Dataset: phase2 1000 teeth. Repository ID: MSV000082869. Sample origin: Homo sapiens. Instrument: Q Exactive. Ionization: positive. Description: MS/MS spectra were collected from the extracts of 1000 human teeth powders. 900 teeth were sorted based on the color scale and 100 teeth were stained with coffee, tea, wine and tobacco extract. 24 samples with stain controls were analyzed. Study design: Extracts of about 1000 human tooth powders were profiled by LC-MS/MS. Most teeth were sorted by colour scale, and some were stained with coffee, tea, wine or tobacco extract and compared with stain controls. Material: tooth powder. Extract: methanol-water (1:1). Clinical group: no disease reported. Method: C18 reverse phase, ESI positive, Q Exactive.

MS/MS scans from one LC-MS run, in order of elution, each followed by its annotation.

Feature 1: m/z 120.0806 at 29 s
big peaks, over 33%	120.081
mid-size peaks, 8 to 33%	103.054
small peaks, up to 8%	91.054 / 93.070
The ion is C8H10N+. Estimated probability 1.00.
Assigned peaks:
  m/z 91.054 C7H7+ (CH3N lost)
  m/z 93.070 C7H9+ (HCN lost)
  m/z 103.054 C8H7+ (NH3 lost)
  m/z 120.081 C8H10N+ (precursor)

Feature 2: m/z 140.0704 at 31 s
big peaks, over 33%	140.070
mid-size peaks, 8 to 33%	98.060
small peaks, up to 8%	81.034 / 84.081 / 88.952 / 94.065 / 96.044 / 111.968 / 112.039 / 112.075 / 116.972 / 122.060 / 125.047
The ion is C7H10NO2+. Estimated probability 1.00.
Assigned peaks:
  m/z 81.034 C5H5O+ (C2H5NO lost)
  m/z 94.065 C6H8N+ (CH2O2 lost)
  m/z 98.060 C5H8NO+ (C2H2O lost)
  m/z 112.039 C5H6NO2+ (C2H4 lost)
  m/z 112.075 C6H10NO+ (CO lost)
  m/z 122.060 C7H8NO+ (H2O lost)
  m/z 140.070 C7H10NO2+ (precursor)

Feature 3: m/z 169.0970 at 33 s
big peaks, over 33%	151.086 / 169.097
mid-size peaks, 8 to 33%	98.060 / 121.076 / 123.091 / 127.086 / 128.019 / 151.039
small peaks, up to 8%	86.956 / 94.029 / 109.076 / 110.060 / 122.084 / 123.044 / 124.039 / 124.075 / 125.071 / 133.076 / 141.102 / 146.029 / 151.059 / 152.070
Ion C8H13N2O2+, likely [M+H]+ of C8H12N2O2; structure open. Estimated probability 0.74.
Assigned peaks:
  m/z 94.029 C5H4NO+ (C3H9NO lost)
  m/z 98.060 C5H8NO+ (C3H5NO lost)
  m/z 109.076 C6H9N2+ (C2H4O2 lost)
  m/z 121.076 C7H9N2+ (CH4O2 lost)
  m/z 123.044 C7H7O2+ (CH6N2 lost)
  m/z 123.091 C7H11N2+ (CH2O2 lost)
  m/z 124.075 C7H10NO+ (CH3NO lost)
  m/z 125.071 C6H9N2O+ (C2H4O lost)
  m/z 127.086 C6H11N2O+ (C2H2O lost)
  m/z 133.076 C8H9N2+ (2 H2O lost)
  m/z 141.102 C7H13N2O+ (CO lost)
  m/z 151.086 C8H11N2O+ (H2O lost)
  m/z 152.070 C8H10NO2+ (NH3 lost)
  m/z 169.097 C8H13N2O2+ (precursor)
